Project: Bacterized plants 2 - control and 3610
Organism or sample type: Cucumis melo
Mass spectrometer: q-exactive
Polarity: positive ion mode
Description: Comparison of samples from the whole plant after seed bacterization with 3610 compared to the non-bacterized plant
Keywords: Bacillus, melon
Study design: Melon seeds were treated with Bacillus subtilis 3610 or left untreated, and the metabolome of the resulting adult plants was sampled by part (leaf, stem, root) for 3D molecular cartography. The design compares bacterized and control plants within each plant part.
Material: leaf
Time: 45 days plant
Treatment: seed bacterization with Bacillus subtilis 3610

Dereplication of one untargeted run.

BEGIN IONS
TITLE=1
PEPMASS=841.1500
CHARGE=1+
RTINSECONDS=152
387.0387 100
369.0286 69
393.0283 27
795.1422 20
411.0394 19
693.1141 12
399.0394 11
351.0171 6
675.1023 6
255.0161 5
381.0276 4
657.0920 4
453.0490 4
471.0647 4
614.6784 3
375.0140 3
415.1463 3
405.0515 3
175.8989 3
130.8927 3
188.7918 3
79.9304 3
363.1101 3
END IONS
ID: No confident match or formula.

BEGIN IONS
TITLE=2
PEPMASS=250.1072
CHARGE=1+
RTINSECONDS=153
121.0284 100 C7H5O2+
130.0862 62 C6H12NO2+
84.0809 19 C5H10N+
250.1073 4 precursor
END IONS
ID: Ion C13H16NO4+, likely [M+H]+ of C13H15NO4; structure open.
Candidates for C13H15NO4 [M+H]+, with the chance of each: 1-(4-hydroxybenzoyl)piperidine-2-carboxylic acid, O=C(O)C1CCCCN1C(=O)c1ccc(O)cc1 12%; 1-(4-hydroxybenzoyl)-2-methylpyrrolidine-2-carboxylic acid, CC1(C(=O)O)CCCN1C(=O)c1ccc(O)cc1 5%; something else 83%

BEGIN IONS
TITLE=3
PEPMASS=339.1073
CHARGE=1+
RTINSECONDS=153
177.0546 100 C10H9O3+
145.0284 36 C9H5O2+
321.0964 14 C16H17O7+ (H2O lost)
81.0337 9 C5H5O+
117.0336 6 C8H5O+
109.0285 5 C6H5O2+
END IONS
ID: Composition C16H19O8+; not identified further. Likely class: Cinnamic acids and derivatives.

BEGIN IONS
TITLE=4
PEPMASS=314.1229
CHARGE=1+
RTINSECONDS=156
107.0491 100 C7H7O+
133.0647 95 C9H9O+
175.0753 41 C11H11O2+
193.0858 25 C11H13O3+
147.0804 9 C10H11O+
END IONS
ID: Composition C14H20NO7+; not identified further.

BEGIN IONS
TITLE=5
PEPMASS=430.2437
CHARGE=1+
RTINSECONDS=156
216.1231 100 C10H18NO4+
430.2432 31 precursor
159.0653 29 C7H11O4+
123.1167 24 C9H15+
115.0388 12 C5H7O3+
99.0441 9 C5H7O2+
102.0914 8 C5H12NO+
84.0808 8 C5H10N+
81.0701 8 C6H9+
176.0919 4
242.1381 3
END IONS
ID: Composition C21H36NO8+; not identified further. Likely class: Carboxylic acids and derivatives.

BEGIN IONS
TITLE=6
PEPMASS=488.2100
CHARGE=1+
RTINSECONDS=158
223.1330 100 C13H19O3+
137.0962 35 C9H13O+
127.0389 10 C6H7O3+
85.0286 9 C4H5O2+
121.0646 8 C8H9O+
97.0284 7 C5H5O2+
87.0442 7 C4H7O2+
109.0649 3
145.0487 3
159.0283 2
87.0077 2
105.0182 2
163.1117 2
123.0806 2
END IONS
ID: Ion C22H34NO11+, likely [M+NH4]+ of C22H30O11; structure open.

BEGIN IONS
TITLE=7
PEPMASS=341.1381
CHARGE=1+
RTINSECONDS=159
137.0597 100 C8H9O2+
187.0754 67 C12H11O2+
323.1275 56 C20H19O4+ (H2O lost)
291.1014 44 C19H15O3+ (CH6O2 lost)
217.0861 44 C13H13O3+
189.0908 35 C12H13O2+
279.1015 31 C18H15O3+ (C2H6O2 lost)
263.1071 24 C18H15O2+ (C2H6O3 lost)
311.1265 20
296.1036 19 C18H16O4+•
271.0948 13
199.0756 13 C13H11O2+
175.0764 12
270.0895 12 C16H14O4+•
251.1068 11 C17H15O2+ (C3H6O3 lost)
276.0790 10
219.0806 10 C16H11O+
248.0831 9
174.0674 9
247.0750 9 C17H11O2+ (C3H10O3 lost)
157.0651 8 C11H9O+
231.0810 8 C17H11O+
293.0811 7 C18H13O4+ (C2H8O lost)
261.0907 7 C18H13O2+ (C2H8O3 lost)
308.1032 7
151.0753 7 C9H11O2+
259.0747 6 C18H11O2+ (C2H10O3 lost)
341.1410 4 precursor
END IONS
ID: Composition C20H21O5+; not identified further.

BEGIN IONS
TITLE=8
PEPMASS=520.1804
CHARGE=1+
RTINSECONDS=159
177.0547 100 C10H9O3+
121.0284 53 C7H5O2+
182.0813 43 C9H12NO3+
145.0287 16 C9H5O2+
165.0550 12 C9H9O3+
321.0974 4
339.1058 3
END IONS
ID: Ion C25H30NO11+, likely [M+H]+ of C25H29NO11; structure open. Likely class: Cinnamic acids and derivatives.

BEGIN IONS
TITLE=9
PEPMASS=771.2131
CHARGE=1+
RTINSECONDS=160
177.0546 100 C10H9O3+
313.0701 35 C17H13O6+
145.0284 23 C9H5O2+
283.0597 22 C16H11O5+
337.0703 17 C19H13O6+
367.0813 9 C20H15O7+
415.1021 8 C21H19O9+
433.1128 8 C21H21O10+
379.0814 8 C21H15O7+
321.0972 6 C16H17O7+
397.0920 6 C21H17O8+
271.0596 3
361.0709 3
309.0750 3
349.0711 3
117.0334 3
339.1080 3
295.0594 3
323.0912 2
END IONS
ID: Composition C37H39O18+; not identified further.

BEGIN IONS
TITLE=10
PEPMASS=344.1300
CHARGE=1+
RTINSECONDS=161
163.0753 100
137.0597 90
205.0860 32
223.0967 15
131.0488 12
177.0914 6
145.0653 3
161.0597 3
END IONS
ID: Unknown.

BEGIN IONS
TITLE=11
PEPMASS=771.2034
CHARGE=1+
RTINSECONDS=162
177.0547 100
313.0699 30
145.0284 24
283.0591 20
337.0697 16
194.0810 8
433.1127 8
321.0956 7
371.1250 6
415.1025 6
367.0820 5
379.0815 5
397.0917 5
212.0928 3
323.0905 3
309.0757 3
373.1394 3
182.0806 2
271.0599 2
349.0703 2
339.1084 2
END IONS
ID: Unassigned.

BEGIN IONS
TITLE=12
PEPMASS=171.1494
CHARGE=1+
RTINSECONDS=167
171.1492 100 precursor
89.0710 78 C3H9N2O+ (C6H10 lost)
88.9526 17
83.0856 11 C6H11+ (C3H8N2O lost)
106.9633 2
END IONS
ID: Ion C9H19N2O+, likely [M+H]+ of C9H18N2O; structure open.
Candidates for C9H18N2O [M+H]+, with the chance of each: 2-amino-N-cyclohexylpropanamide, CC(N)C(=O)NC1CCCCC1 8%; 2-(methylamino)-N-(1-methylcyclopentyl)acetamide, CNCC(=O)NC1(C)CCCC1 4%; 1-Cyclohexyl-3-ethylurea, CCNC(=O)NC1CCCCC1 4%; something else 84%

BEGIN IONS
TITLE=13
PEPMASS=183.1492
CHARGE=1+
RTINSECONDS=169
156.1384 100 C9H18NO+ (HCN lost)
100.0756 17 C5H10NO+ (C5H9N lost)
183.1491 15 precursor
85.0648 9 C5H9O+ (C5H10N2 lost)
113.9637 8
141.9587 3
131.9741 3
END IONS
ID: Ion C10H19N2O+, likely [M+H]+ of C10H18N2O; structure open.

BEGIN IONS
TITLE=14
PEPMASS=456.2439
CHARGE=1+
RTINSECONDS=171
85.0285 100 C4H5O2+
97.0284 95 C5H5O2+
115.0390 62 C5H7O3+
127.0390 58 C6H7O3+
133.0494 57 C5H9O4+
145.0496 54 C6H9O4+
145.1224 13 C8H17O2+
109.0284 7 C6H5O2+
99.1168 6
241.0713 6 C11H13O6+
447.3473 6
162.0758 5
289.1649 5 C14H25O6+
150.0758 5 C5H12NO4+
144.0655 5
259.0819 5
163.0604 5 C6H11O5+
259.1523 4
223.0613 4
87.0440 4
180.0860 4
99.0443 4 C5H7O2+
217.0715 4 C9H13O6+
199.0590 3
91.0392 3 C3H7O3+
END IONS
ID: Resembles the [M+NH4]+ spectrum of 3-Hexenylvicianoside (CCC=CCCOC1OC(COC2OCC(O)C(O)C2O)C(O)C(O)C1O, m/z 412.2177); the precursor differs by +C2H4O. Likely C19H34O11, observed as [M+NH4]+. The formula is firmer than the structure.

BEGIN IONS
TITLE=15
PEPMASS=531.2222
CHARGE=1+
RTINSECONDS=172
177.0546 100 C10H9O3+
147.0439 31 C9H7O2+
193.1220 24 C12H17O2+
145.0287 20 C9H5O2+
109.0648 5 C7H9O+
321.0973 5 C16H17O7+
509.3544 3
457.8228 3
524.3516 3
222.8152 2
120.0151 2
END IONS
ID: Ion formula probably C28H35O10+.

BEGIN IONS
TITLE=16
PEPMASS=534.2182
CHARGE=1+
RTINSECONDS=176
215.1067 100 C14H15O2+
173.0961 92 C12H13O+
233.1171 67 C14H17O3+
187.1116 49 C13H15O+
145.1012 30 C11H13+
121.0647 27 C8H9O+
133.0647 23 C9H9O+
205.1222 18 C13H17O2+
197.0962 17 C14H13O+
105.0698 17 C8H9+
159.1168 13 C12H15+
337.1281 13 C17H21O7+
159.0805 9 C11H11O+
143.0701 8 C7H11O3+
355.1388 8 C17H23O8+
97.0647 7 C6H9O+
125.0596 7 C7H9O2+
169.1012 6 C13H13+
499.1812 6 C23H31O12+ (H2O + NH3 lost)
145.0649 5 C10H9O+
107.0491 5 C7H7O+
93.0701 5 C7H9+
79.0543 4
158.0728 4
179.0853 3
161.0961 3
99.0442 3
131.0853 2
END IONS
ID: Ion C23H36NO13+, likely [M+NH4]+ of C23H32O13; structure open.

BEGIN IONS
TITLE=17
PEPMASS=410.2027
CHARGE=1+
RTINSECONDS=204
127.0389 100 C6H7O3+
85.0285 94 C4H5O2+
105.0182 66 C3H5O4+
97.0284 60 C5H5O2+
109.0284 45 C6H5O2+
145.0494 43 C6H9O4+
159.0289 33 C6H7O5+
87.0077 27 C3H3O3+
231.0498 21
81.0337 18 C5H5O+
99.0440 18 C5H7O2+
108.0444 17
126.0547 9
248.0773 7 C9H14NO7+
129.0183 5 C5H5O4+
213.0393 3
147.0286 3
230.0654 3
END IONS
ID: Ion C17H32NO10+, likely [M+NH4]+ of C17H28O10; structure open.
Candidates for C17H28O10 [M+NH4]+, with the chance of each: CCCCCCCC(=O)OC1OC(COC(=O)CC(=O)O)C(O)C(O)C1O (in silico) 19%; something else 81%

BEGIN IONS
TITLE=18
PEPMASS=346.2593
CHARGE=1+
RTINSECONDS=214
275.2005 100 C18H27O2+ (H9NO3 lost)
195.1381 83
173.1177 49 C9H17O3+
81.0701 49 C6H9+
149.1326 45 C11H17+
107.0857 43 C8H11+
93.0700 39 C7H9+
133.1012 38 C10H13+
213.1484 28 C12H21O3+
159.1173 27 C12H15+
95.0859 24 C7H11+
119.0858 24 C9H11+
105.0699 23 C8H9+
147.1166 23 C11H15+
109.1010 23 C8H13+
79.0544 22 C6H7+
177.1277 22 C12H17O+
135.1168 20 C10H15+
83.0856 19 C6H11+
97.1012 19 C7H13+
125.0961 19 C8H13O+
149.0963 18 C10H13O+
121.1009 17 C9H13+
293.2101 17 C18H29O3+ (2 H2O + NH3 lost)
257.1898 17 C18H25O+ (H11NO4 lost)
91.0541 17 C7H7+
189.1120 15 C9H17O4+
155.1065 15 C9H15O2+
END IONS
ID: Ion C18H36NO5+, likely [M+NH4]+ of C18H32O5; structure open. Likely class: Fatty Acyls.

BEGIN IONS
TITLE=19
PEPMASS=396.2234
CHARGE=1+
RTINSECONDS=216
85.0285 100 C4H5O2+
127.0389 93 C6H7O3+
105.0182 76 C3H5O4+
97.0284 40 C5H5O2+
109.0285 36 C6H5O2+
87.0077 35 C3H3O3+
145.0495 29 C6H9O4+
231.0501 25
81.0337 17 C5H5O+
99.0441 14 C5H7O2+
159.0291 14 C6H7O5+
129.0181 6 C5H5O4+
249.0603 5
END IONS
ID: Ion C17H34NO9+, likely [M+NH4]+ of C17H30O9; structure open.
Candidates for C17H30O9 [M+NH4]+, with the chance of each: CCCCCCCCOC1OC(COC(=O)CC(=O)O)C(O)C(O)C1O (in silico) 17%; something else 83%

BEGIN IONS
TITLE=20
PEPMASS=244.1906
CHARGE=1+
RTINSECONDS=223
226.1803 100 C13H24NO2+ (H2O lost)
180.1747 30 C12H22N+ (CH2O2 + H2O lost)
163.1481 15 C12H19+ (CH7NO3 lost)
81.0701 9 C6H9+
208.1697 8 C13H22NO+ (2 H2O lost)
95.0855 7 C7H11+
121.1013 7 C9H13+
83.0856 7 C6H11+
181.1587 6 C12H21O+ (CH5NO2 lost)
107.0856 6 C8H11+
198.1851 5 C12H24NO+ (CH2O2 lost)
97.1012 5 C7H13+
173.1323 5 C13H17+ (H9NO3 lost)
93.0698 3
138.1277 3
135.1167 3
124.1119 2
111.0803 2
END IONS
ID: Ion C13H26NO3+, likely [M+H]+ of C13H25NO3; structure open. Likely class: Fatty Acyls.
Candidates for C13H25NO3 [M+H]+, with the chance of each: 13-amino-13-oxotridecanoic acid, NC(=O)CCCCCCCCCCCC(=O)O (in silico) 21%; something else 79%

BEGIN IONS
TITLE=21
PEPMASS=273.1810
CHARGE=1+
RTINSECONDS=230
196.1332 100 C11H18NO2+ (C2H7NO2 lost)
136.1121 87 C9H14N+
109.1012 31 C8H13+
214.1438 18 C11H20NO3+ (C2H5NO lost)
154.1227 10 C9H16NO+
119.0856 6 C9H11+
134.0964 5 C9H12N+
95.0854 5 C7H11+
94.0650 5 C6H8N+
91.0541 3
END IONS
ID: Ion C13H25N2O4+, likely [M+NH4]+ of C13H21NO4; structure open.

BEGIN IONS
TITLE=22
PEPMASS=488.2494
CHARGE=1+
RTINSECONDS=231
85.0285 100 C4H5O2+
127.0389 90 C6H7O3+
105.0182 60 C3H5O4+
109.0283 42 C6H5O2+
145.0496 38 C6H9O4+
97.0284 33 C5H5O2+
159.0287 30 C6H7O5+
231.0498 25 C9H11O7+
87.0077 25 C3H3O3+
99.0441 19 C5H7O2+
81.0339 14 C5H5O+
167.1072 10 C10H15O2+
108.0443 10
213.0393 6 C9H9O6+
147.0287 6 C5H7O5+
249.0604 6 C9H13O8+
126.0550 5
248.0766 5 C9H14NO7+
189.0391 3
191.1063 3
129.0185 3
END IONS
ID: Ion C23H38NO10+, likely [M+NH4]+ of C23H34O10; structure open.
Candidates for C23H34O10 [M+NH4]+, with the chance of each: CC(C)(C)c1cc(OC2OC(COC(=O)CC(=O)O)C(O)C(O)C2O)cc(C(C)(C)C)c1O (in silico) 10%; something else 90%
